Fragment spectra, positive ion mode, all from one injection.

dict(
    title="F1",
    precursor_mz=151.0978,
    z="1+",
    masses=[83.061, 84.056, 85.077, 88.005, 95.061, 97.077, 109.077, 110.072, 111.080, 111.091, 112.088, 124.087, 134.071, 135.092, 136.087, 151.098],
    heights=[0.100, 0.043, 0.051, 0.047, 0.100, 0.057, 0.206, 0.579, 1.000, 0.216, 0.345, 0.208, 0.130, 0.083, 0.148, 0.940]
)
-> The ion is C7H11N4+. Confidence 0.99. Observed at 453 s.
Peak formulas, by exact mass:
  151.098: C7H11N4+ precursor
  134.071: C7H8N3+
  124.087: C6H10N3+
  112.088: C5H10N3+
  111.091: C6H11N2+
  110.072: C5H8N3+
  109.077: C6H9N2+
  97.077: C5H9N2+
  95.061: C5H7N2+
  85.077: C4H9N2+
  84.056: C3H6N3+
  83.061: C4H7N2+

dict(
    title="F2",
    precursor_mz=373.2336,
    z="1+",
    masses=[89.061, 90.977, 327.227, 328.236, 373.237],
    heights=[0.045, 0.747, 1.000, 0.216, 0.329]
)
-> Not annotated. Observed at 455 s.

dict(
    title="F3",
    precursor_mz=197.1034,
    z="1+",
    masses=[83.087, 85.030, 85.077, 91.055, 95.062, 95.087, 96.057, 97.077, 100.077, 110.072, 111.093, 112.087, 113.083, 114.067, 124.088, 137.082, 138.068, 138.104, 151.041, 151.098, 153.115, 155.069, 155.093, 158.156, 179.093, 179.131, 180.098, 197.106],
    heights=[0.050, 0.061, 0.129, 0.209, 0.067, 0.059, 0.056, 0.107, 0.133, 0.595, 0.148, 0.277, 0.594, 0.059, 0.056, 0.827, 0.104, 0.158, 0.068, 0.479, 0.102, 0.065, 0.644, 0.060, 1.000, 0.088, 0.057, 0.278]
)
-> Likely formula C8H12N4O2 ([M+H]+, ion C8H13N4O2+). Confidence 0.88. Observed at 455 s.
Peak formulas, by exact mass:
  179.093: C8H11N4O+
  155.093: C6H11N4O+
  151.098: C7H11N4+
  137.082: C6H9N4+
  113.083: C4H9N4+
  112.087: C5H10N3+
  110.072: C5H8N3+

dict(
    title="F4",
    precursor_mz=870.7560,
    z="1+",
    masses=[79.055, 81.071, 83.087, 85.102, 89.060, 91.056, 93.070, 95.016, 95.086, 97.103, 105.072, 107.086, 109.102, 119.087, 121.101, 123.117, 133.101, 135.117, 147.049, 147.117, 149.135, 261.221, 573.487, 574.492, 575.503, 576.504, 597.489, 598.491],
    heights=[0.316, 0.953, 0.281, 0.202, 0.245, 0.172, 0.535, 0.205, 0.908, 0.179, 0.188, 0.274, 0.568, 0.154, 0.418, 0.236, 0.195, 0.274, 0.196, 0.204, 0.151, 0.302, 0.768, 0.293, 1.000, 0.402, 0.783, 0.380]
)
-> Level 3: TG 52:5 | C55H96O6 | [M+NH4]+. Observed at 456 s.
Peak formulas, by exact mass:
  597.489: C39H65O4+
  575.503: C37H67O4+
  573.487: C37H65O4+
  261.221: C18H29O+
  147.117: C11H15+
  135.117: C10H15+
  133.101: C10H13+
  123.117: C9H15+
  121.101: C9H13+
  109.102: C8H13+
  107.086: C8H11+
  95.086: C7H11+
  93.070: C7H9+
  85.102: C6H13+
  81.071: C6H9+
  79.055: C6H7+

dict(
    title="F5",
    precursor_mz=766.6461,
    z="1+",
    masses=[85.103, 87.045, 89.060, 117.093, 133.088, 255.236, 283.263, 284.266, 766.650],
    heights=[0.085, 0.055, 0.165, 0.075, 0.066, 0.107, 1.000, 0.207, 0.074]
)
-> No annotation. Observed at 457 s.

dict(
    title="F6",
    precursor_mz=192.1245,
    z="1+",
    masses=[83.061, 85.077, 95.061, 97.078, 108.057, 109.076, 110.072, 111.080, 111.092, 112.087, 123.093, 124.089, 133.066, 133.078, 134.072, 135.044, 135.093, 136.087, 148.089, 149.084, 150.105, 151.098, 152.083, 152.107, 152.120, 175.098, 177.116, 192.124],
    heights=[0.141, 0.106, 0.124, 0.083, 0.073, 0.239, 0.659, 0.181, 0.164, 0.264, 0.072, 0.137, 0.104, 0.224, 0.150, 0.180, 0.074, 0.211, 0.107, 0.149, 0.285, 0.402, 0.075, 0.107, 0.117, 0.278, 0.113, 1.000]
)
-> The ion is C9H14N5+. Confidence 1.00. Observed at 457 s.
Peak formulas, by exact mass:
  192.124: C9H14N5+ precursor
  175.098: C9H11N4+
  151.098: C7H11N4+
  136.087: C7H10N3+
  134.072: C7H8N3+
  112.087: C5H10N3+
  111.092: C6H11N2+
  110.072: C5H8N3+
  109.076: C6H9N2+
  95.061: C5H7N2+
  83.061: C4H7N2+

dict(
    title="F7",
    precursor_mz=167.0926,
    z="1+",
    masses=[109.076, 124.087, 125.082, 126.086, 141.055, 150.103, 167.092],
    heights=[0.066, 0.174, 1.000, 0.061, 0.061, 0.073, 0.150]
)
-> The ion is C7H11N4O+. Likely class: Organonitrogen compounds. Confidence 0.98. Observed at 458 s.
Peak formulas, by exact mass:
  167.092: C7H11N4O+ precursor
  125.082: C5H9N4+
  124.087: C6H10N3+
  109.076: C6H9N2+

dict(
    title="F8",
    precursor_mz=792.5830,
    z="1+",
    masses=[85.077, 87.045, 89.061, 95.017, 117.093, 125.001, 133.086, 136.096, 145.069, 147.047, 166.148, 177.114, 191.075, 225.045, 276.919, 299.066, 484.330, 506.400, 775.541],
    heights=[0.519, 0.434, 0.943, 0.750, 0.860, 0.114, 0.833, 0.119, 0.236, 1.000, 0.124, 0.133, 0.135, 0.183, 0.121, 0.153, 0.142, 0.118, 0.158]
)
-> Unassigned. Observed at 459 s.

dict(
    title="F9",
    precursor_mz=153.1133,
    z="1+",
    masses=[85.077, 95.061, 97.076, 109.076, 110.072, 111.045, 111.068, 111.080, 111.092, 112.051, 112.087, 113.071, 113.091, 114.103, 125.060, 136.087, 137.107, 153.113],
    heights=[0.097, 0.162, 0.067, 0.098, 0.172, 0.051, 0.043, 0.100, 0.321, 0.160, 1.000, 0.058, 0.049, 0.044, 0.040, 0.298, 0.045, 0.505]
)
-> The ion is C7H13N4+. Confidence 1.00. Observed at 460 s.
Peak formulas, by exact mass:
  153.113: C7H13N4+ precursor
  136.087: C7H10N3+
  114.103: C5H12N3+
  112.087: C5H10N3+
  111.092: C6H11N2+
  110.072: C5H8N3+
  109.076: C6H9N2+
  97.076: C5H9N2+
  95.061: C5H7N2+
  85.077: C4H9N2+

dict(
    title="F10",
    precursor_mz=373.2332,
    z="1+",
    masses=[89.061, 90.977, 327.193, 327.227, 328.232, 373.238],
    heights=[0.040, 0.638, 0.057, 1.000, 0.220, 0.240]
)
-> No confident match or formula. Observed at 461 s.

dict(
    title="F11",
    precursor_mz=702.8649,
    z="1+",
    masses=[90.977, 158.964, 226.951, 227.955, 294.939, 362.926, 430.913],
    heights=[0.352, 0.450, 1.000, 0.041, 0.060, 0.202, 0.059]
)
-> No confident match or formula. Observed at 465 s.

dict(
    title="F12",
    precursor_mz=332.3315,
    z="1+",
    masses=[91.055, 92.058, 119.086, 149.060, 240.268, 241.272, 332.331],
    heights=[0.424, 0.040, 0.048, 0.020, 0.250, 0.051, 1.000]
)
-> The ion is C23H42N+. Likely class: Benzene and substituted derivatives. Confidence 1.00. Observed at 466 s.
Peak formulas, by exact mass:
  332.331: C23H42N+ precursor
  240.268: C16H34N+
  119.086: C9H11+
  91.055: C7H7+

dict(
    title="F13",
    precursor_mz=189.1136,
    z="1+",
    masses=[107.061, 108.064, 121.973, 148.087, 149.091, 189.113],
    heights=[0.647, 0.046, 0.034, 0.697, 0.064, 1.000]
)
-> The ion is C10H13N4+. Confidence 1.00. Observed at 466 s.
Peak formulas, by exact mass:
  189.113: C10H13N4+ precursor
  148.087: C8H10N3+
  107.061: C6H7N2+

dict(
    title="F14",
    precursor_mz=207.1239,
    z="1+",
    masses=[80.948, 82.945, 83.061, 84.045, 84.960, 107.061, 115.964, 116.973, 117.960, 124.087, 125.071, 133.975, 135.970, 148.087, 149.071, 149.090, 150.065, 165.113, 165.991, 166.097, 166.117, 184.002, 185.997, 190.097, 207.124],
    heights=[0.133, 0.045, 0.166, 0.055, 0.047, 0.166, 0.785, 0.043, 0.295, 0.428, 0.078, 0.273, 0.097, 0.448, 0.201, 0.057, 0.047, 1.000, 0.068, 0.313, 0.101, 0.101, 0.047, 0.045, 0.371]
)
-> The ion is C10H15N4O+. Confidence 0.95. Observed at 467 s.
Peak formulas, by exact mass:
  207.124: C10H15N4O+ precursor
  190.097: C10H12N3O+
  166.097: C8H12N3O+
  165.113: C8H13N4+
  149.071: C8H9N2O+
  148.087: C8H10N3+
  125.071: C6H9N2O+
  124.087: C6H10N3+
  107.061: C6H7N2+
  84.045: C4H6NO+
  83.061: C4H7N2+

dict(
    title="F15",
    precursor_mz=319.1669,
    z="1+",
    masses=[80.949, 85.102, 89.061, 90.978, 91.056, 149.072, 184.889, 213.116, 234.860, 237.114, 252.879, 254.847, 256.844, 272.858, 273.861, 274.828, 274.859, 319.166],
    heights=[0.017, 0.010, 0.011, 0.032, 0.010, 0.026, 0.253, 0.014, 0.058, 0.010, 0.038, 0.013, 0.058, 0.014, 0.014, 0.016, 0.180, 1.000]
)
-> No annotation. Observed at 468 s.

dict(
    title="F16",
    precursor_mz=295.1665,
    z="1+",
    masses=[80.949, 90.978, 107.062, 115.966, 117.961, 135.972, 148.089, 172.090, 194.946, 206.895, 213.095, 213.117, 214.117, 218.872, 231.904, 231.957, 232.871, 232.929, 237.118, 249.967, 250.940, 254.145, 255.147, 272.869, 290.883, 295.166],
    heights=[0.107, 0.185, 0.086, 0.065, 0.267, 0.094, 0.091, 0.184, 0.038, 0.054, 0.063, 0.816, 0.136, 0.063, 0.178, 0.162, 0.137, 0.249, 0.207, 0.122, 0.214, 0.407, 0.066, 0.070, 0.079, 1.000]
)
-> No annotation. Observed at 469 s.

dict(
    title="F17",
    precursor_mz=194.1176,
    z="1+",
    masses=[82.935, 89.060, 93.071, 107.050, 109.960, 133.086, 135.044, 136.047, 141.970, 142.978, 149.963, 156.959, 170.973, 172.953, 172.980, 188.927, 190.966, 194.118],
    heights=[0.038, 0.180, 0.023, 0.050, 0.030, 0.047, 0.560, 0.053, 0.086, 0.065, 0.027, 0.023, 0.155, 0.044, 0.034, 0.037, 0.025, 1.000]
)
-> The ion is C11H16NO2+. Confidence 0.90. Observed at 507 s.
Peak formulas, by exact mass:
  194.118: C11H16NO2+ precursor
  135.044: C8H7O2+
  107.050: C7H7O+

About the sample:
Listed for the study as a whole: Homo sapiens, environmental samples
Mass spectrometer: Orbitrap (Q-Exactive)
Study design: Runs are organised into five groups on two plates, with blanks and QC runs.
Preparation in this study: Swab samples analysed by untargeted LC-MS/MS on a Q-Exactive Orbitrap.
Material: swab
